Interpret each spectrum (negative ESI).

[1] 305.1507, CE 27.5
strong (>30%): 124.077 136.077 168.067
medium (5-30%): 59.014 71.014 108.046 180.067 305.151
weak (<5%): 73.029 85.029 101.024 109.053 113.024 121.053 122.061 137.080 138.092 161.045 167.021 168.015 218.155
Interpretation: Ion formula C16H21N2O4-; adduct and structure open.
Annotated peaks: 59.014 C2H3O2-; 71.014 C3H3O2-; 108.046 C6H6NO-; 124.077 C7H10NO-; 136.077 C8H10NO-; 138.092 C8H12NO-; 168.067 C8H10NO3-; 180.067 C9H10NO3-; 305.151 C16H21N2O4- precursor

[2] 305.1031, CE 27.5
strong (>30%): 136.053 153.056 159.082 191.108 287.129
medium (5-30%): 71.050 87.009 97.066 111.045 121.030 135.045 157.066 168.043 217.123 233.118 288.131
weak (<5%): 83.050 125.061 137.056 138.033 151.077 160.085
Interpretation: Ion C16H17O6-, likely [M-H]- of C16H18O6; structure open.
Annotated peaks: 71.050 C4H7O-; 87.009 C3H3O3-; 97.066 C6H9O-; 111.045 C6H7O2-; 121.030 C7H5O2-; 135.045 C8H7O2-; 136.053 C8H8O2-•; 151.077 C9H11O2-; 153.056 C8H9O3-; 157.066 C11H9O-; 159.082 C11H11O-; 191.108 C12H15O2-; 217.123 C14H17O2- (loss of C2O4); 233.118 C14H17O3- (loss of C2O3)

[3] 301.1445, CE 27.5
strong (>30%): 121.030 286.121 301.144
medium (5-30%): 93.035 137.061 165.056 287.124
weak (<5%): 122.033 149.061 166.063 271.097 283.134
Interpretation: Ion formula C18H21O4-; adduct and structure open.
Annotated peaks: 93.035 C6H5O-; 121.030 C7H5O2-; 137.061 C8H9O2-; 165.056 C9H9O3-; 286.121 C17H18O4-•; 301.144 C18H21O4- precursor

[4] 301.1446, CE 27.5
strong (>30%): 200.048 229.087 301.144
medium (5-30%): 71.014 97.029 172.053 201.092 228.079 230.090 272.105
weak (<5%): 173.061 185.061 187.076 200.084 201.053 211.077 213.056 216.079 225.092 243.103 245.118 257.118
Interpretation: Ion formula C18H21O4-; adduct and structure open.
Annotated peaks: 71.014 C3H3O2-; 97.029 C5H5O2-; 172.053 C11H8O2-•; 200.048 C12H8O3-•; 201.092 C13H13O2-; 228.079 C14H12O3-•; 229.087 C14H13O3- (loss of C4H8O); 257.118 C16H17O3- (loss of C2H4O); 272.105 C16H16O4-•; 301.144 C18H21O4- precursor

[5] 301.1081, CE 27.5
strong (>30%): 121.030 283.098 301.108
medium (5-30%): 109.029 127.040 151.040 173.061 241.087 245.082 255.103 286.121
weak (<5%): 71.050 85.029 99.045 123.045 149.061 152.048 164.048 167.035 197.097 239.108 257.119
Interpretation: Ion formula C17H17O5-; adduct and structure open.
Annotated peaks: 71.050 C4H7O-; 85.029 C4H5O2-; 99.045 C5H7O2-; 109.029 C6H5O2-; 121.030 C7H5O2-; 123.045 C7H7O2-; 127.040 C6H7O3-; 149.061 C9H9O2-; 151.040 C8H7O3-; 167.035 C8H7O4-; 173.061 C11H9O2-; 197.097 C14H13O-; 239.108 C16H15O2- (loss of CH2O3); 241.087 C15H13O3- (loss of C2H4O2); 245.082 C14H13O4- (loss of C3H4O); 255.103 C16H15O3- (loss of CH2O2); 257.119 C16H17O3- (loss of CO2); 283.098 C17H15O4- (loss of H2O); 301.108 C17H17O5- precursor

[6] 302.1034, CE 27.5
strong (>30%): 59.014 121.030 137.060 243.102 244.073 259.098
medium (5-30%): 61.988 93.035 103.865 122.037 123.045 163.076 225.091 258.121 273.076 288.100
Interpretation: Best ion formula, uncertain: C16H16NO5-.
Annotated peaks: 59.014 C2H3O2-; 93.035 C6H5O-; 121.030 C7H5O2-; 122.037 C7H6O2-•; 123.045 C7H7O2-; 137.060 C8H9O2-; 163.076 C10H11O2-; 225.091 C15H13O2- (loss of CH3NO3); 243.102 C15H15O3- (loss of CHNO2); 244.073 C14H12O4-•; 259.098 C15H15O4- (loss of HNCO); 273.076 C15H13O5- (loss of CH3N)

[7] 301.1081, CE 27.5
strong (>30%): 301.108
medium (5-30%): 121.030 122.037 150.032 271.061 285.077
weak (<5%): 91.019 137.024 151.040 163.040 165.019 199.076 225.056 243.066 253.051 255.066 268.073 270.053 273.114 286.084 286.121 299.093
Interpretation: Ion formula C17H17O5-; adduct and structure open.
Annotated peaks: 121.030 C7H5O2-; 122.037 C7H6O2-•; 137.024 C7H5O3-; 150.032 C8H6O3-•; 151.040 C8H7O3-; 163.040 C9H7O3-; 165.019 C8H5O4-; 199.076 C13H11O2-; 225.056 C14H9O3- (loss of C3H8O2); 243.066 C14H11O4- (loss of C3H6O); 253.051 C15H9O4- (loss of C2H8O); 255.066 C15H11O4- (loss of C2H6O); 268.073 C16H12O4-•; 271.061 C15H11O5- (loss of C2H6); 273.114 C16H17O4- (loss of CO); 285.077 C16H13O5- (loss of CH4); 286.084 C16H14O5-•; 301.108 C17H17O5- precursor

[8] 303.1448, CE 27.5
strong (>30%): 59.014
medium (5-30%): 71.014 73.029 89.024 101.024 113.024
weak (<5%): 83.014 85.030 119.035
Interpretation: Ion C14H23O7-, likely [M-H]- of C14H24O7; structure open. Likely class: Fatty Acyls.
Structure candidates for C14H24O7 [M-H]-, most likely first: 0.15 CCC=CCCOC1OC(COC(C)=O)C(O)C(O)C1O (in silico); 0.85 something else
Annotated peaks: 59.014 C2H3O2-; 71.014 C3H3O2-; 73.029 C3H5O2-; 89.024 C3H5O3-; 101.024 C4H5O3-; 113.024 C5H5O3-

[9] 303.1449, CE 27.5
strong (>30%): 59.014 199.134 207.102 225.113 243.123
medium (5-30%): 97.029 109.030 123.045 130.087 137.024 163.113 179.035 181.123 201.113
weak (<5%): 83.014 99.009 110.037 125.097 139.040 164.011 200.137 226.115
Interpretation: Ion formula C14H23O7-; adduct and structure open.
Annotated peaks: 59.014 C2H3O2-; 97.029 C5H5O2-; 109.030 C6H5O2-; 123.045 C7H7O2-; 137.024 C7H5O3-; 163.113 C11H15O-; 181.123 C11H17O2-; 199.134 C11H19O3-; 201.113 C10H17O4-; 207.102 C12H15O3- (loss of C2H8O4); 225.113 C12H17O4- (loss of C2H6O3); 243.123 C12H19O5- (loss of C2H4O2)

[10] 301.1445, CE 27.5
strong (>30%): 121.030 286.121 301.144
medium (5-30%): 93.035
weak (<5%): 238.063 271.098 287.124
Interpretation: Ion formula C18H21O4-; adduct and structure open.
Annotated peaks: 93.035 C6H5O-; 121.030 C7H5O2-; 286.121 C17H18O4-•; 301.144 C18H21O4- precursor

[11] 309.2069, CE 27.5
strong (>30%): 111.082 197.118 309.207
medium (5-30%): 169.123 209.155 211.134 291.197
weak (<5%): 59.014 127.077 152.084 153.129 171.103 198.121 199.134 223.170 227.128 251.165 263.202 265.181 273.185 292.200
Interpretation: Ion formula C18H29O4-; adduct and structure open.
Annotated peaks: 111.082 C7H11O-; 169.123 C10H17O2-; 197.118 C11H17O3-; 209.155 C13H21O2-; 211.134 C12H19O3- (loss of C6H10O); 251.165 C15H23O3- (loss of C3H6O); 263.202 C17H27O2- (loss of CH2O2); 265.181 C16H25O3- (loss of C2H4O); 291.197 C18H27O3- (loss of H2O); 309.207 C18H29O4- precursor

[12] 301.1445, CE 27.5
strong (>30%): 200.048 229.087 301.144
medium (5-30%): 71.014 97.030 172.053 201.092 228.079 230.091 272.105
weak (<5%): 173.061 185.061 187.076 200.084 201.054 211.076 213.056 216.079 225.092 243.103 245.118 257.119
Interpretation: Ion formula C18H21O4-; adduct and structure open.
Annotated peaks: 71.014 C3H3O2-; 97.030 C5H5O2-; 172.053 C11H8O2-•; 173.061 C11H9O2-; 200.048 C12H8O3-•; 201.092 C13H13O2-; 213.056 C13H9O3- (loss of C5H12O); 228.079 C14H12O3-•; 229.087 C14H13O3- (loss of C4H8O); 272.105 C16H16O4-•; 301.144 C18H21O4- precursor

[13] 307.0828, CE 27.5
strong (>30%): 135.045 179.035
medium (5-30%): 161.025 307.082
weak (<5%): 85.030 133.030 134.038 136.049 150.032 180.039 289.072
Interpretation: Ion C15H15O7-, likely [M-H]- of C15H16O7; structure open.
Annotated peaks: 133.030 C8H5O2-; 135.045 C8H7O2-; 161.025 C9H5O3-; 179.035 C9H7O4-; 307.082 C15H15O7- precursor

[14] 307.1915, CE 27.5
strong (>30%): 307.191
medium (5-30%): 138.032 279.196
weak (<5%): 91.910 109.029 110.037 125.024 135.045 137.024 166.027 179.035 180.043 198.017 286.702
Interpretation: Ion formula C18H27O4-; adduct and structure open.
Annotated peaks: 109.029 C6H5O2-; 110.037 C6H6O2-•; 125.024 C6H5O3-; 135.045 C8H7O2-; 137.024 C7H5O3-; 138.032 C7H6O3-•; 166.027 C8H6O4-•; 179.035 C9H7O4-; 180.043 C9H8O4-•; 279.196 C17H27O3- (loss of CO); 307.191 C18H27O4- precursor

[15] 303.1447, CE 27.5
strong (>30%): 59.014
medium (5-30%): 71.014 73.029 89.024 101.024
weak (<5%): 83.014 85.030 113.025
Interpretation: Ion C14H23O7-, likely [M-H]- of C14H24O7; structure open. Likely class: Fatty Acyls.
Structure candidates for C14H24O7 [M-H]-, most likely first: 0.15 CCC=CCCOC1OC(COC(C)=O)C(O)C(O)C1O (in silico); 0.85 something else
Annotated peaks: 59.014 C2H3O2-; 71.014 C3H3O2-; 73.029 C3H5O2-; 89.024 C3H5O3-; 101.024 C4H5O3-; 113.025 C5H5O3-

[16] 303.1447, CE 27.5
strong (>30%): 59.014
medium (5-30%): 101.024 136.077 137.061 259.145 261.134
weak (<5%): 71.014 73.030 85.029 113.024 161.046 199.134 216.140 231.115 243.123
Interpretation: Ion C14H23O7-, likely [M-H]- of C14H24O7; structure open. Likely class: Fatty Acyls.
Structure candidates for C14H24O7 [M-H]-, most likely first: 0.15 CCC=CCCOC1OC(COC(C)=O)C(O)C(O)C1O (in silico); 0.85 something else
Annotated peaks: 59.014 C2H3O2-; 71.014 C3H3O2-; 101.024 C4H5O3-; 137.061 C8H9O2-; 261.134 C12H21O6- (loss of C2H2O)

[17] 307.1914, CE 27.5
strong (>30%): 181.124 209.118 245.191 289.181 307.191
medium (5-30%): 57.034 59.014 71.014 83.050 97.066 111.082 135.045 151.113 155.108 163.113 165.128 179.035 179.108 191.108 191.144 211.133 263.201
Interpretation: Ion formula C18H27O4-; adduct and structure open.
Annotated peaks: 57.034 C3H5O-; 59.014 C2H3O2-; 71.014 C3H3O2-; 83.050 C5H7O-; 97.066 C6H9O-; 111.082 C7H11O-; 135.045 C8H7O2-; 151.113 C10H15O-; 155.108 C9H15O2-; 163.113 C11H15O-; 165.128 C11H17O-; 179.035 C9H7O4-; 179.108 C11H15O2-; 181.124 C11H17O2-; 191.108 C12H15O2-; 191.144 C13H19O-; 209.118 C12H17O3- (loss of C6H10O); 211.133 C12H19O3- (loss of C6H8O); 245.191 C17H25O- (loss of CH2O3); 263.201 C17H27O2- (loss of CO2); 289.181 C18H25O3- (loss of H2O); 307.191 C18H27O4- precursor

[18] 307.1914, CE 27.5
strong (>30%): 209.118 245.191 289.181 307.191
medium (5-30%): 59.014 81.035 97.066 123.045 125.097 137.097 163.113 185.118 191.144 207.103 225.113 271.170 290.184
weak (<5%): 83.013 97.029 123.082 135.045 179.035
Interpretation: Ion formula C18H27O4-; adduct and structure open.
Annotated peaks: 59.014 C2H3O2-; 81.035 C5H5O-; 83.013 C4H3O2-; 97.029 C5H5O2-; 97.066 C6H9O-; 123.045 C7H7O2-; 123.082 C8H11O-; 125.097 C8H13O-; 135.045 C8H7O2-; 137.097 C9H13O-; 163.113 C11H15O-; 179.035 C9H7O4-; 185.118 C10H17O3-; 191.144 C13H19O-; 207.103 C12H15O3-; 209.118 C12H17O3- (loss of C6H10O); 225.113 C12H17O4- (loss of C6H10); 245.191 C17H25O- (loss of CH2O3); 271.170 C18H23O2- (loss of 2 H2O); 289.181 C18H25O3- (loss of H2O); 307.191 C18H27O4- precursor

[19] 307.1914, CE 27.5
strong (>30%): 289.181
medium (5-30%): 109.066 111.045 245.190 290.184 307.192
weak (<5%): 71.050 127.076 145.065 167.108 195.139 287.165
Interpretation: Ion formula C18H27O4-; adduct and structure open.
Annotated peaks: 71.050 C4H7O-; 109.066 C7H9O-; 111.045 C6H7O2-; 127.076 C7H11O2-; 195.139 C12H19O2-; 245.190 C17H25O- (loss of CH2O3); 289.181 C18H25O3- (loss of H2O); 307.192 C18H27O4- precursor

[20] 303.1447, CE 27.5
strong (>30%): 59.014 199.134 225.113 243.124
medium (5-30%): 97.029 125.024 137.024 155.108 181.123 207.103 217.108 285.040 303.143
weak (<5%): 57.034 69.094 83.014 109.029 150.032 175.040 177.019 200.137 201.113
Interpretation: Formula only (level 4): ion C14H23O7-; adduct uncertain.
Annotated peaks: 57.034 C3H5O-; 59.014 C2H3O2-; 83.014 C4H3O2-; 97.029 C5H5O2-; 109.029 C6H5O2-; 125.024 C6H5O3-; 137.024 C7H5O3-; 155.108 C9H15O2-; 181.123 C11H17O2-; 199.134 C11H19O3-; 201.113 C10H17O4-; 207.103 C12H15O3- (loss of C2H8O4); 217.108 C10H17O5- (loss of C4H6O2); 225.113 C12H17O4- (loss of C2H6O3); 243.124 C12H19O5- (loss of C2H4O2); 303.143 C14H23O7- precursor

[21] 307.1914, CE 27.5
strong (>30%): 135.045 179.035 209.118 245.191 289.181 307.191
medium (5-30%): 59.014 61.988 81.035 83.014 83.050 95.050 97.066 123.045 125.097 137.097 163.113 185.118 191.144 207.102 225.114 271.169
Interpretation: Ion formula C18H27O4-; adduct and structure open.
Annotated peaks: 59.014 C2H3O2-; 81.035 C5H5O-; 83.014 C4H3O2-; 83.050 C5H7O-; 95.050 C6H7O-; 97.066 C6H9O-; 123.045 C7H7O2-; 125.097 C8H13O-; 135.045 C8H7O2-; 137.097 C9H13O-; 163.113 C11H15O-; 179.035 C9H7O4-; 185.118 C10H17O3-; 191.144 C13H19O-; 207.102 C12H15O3-; 209.118 C12H17O3- (loss of C6H10O); 225.114 C12H17O4- (loss of C6H10); 245.191 C17H25O- (loss of CH2O3); 289.181 C18H25O3- (loss of H2O); 307.191 C18H27O4- precursor

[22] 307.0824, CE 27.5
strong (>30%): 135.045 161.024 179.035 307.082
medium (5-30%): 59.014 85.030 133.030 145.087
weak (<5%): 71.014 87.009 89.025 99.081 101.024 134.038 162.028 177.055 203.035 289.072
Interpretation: Ion C15H15O7-, likely [M-H]- of C15H16O7; structure open. Likely class: Cinnamic acids and derivatives.
Annotated peaks: 59.014 C2H3O2-; 85.030 C4H5O2-; 133.030 C8H5O2-; 135.045 C8H7O2-; 161.024 C9H5O3-; 179.035 C9H7O4-; 203.035 C11H7O4-; 289.072 C15H13O6- (loss of H2O); 307.082 C15H15O7- precursor

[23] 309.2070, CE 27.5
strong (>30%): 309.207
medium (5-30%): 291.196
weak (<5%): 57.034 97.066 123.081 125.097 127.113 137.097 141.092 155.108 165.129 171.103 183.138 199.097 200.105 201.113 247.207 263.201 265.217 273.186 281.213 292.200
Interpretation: Ion formula C18H29O4-; adduct and structure open.
Annotated peaks: 57.034 C3H5O-; 97.066 C6H9O-; 123.081 C8H11O-; 125.097 C8H13O-; 127.113 C8H15O-; 137.097 C9H13O-; 141.092 C8H13O2-; 155.108 C9H15O2-; 165.129 C11H17O-; 171.103 C9H15O3-; 183.138 C11H19O2-; 199.097 C10H15O4-; 201.113 C10H17O4-; 247.207 C17H27O- (loss of CH2O3); 263.201 C17H27O2- (loss of CH2O2); 265.217 C17H29O2- (loss of CO2); 273.186 C18H25O2- (loss of 2 H2O); 281.213 C17H29O3- (loss of CO); 291.196 C18H27O3- (loss of H2O); 309.207 C18H29O4- precursor

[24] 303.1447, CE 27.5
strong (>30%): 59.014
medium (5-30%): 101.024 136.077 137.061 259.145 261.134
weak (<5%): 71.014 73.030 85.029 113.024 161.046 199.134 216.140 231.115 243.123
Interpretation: Ion C14H23O7-, likely [M-H]- of C14H24O7; structure open. Likely class: Fatty Acyls.
Structure candidates for C14H24O7 [M-H]-, most likely first: 0.15 CCC=CCCOC1OC(COC(C)=O)C(O)C(O)C1O (in silico); 0.85 something else
Annotated peaks: 59.014 C2H3O2-; 71.014 C3H3O2-; 101.024 C4H5O3-; 137.061 C8H9O2-; 261.134 C12H21O6- (loss of C2H2O)

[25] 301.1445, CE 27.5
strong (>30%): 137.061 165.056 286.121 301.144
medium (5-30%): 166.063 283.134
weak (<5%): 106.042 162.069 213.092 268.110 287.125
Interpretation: Ion formula C18H21O4-; adduct and structure open.
Annotated peaks: 137.061 C8H9O2-; 165.056 C9H9O3-; 166.063 C9H10O3-•; 283.134 C18H19O3- (loss of H2O); 286.121 C17H18O4-•; 301.144 C18H21O4- precursor

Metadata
Species named by the depositors: Stemona japonica
Mass spectrometer: Q Exactive
Dataset: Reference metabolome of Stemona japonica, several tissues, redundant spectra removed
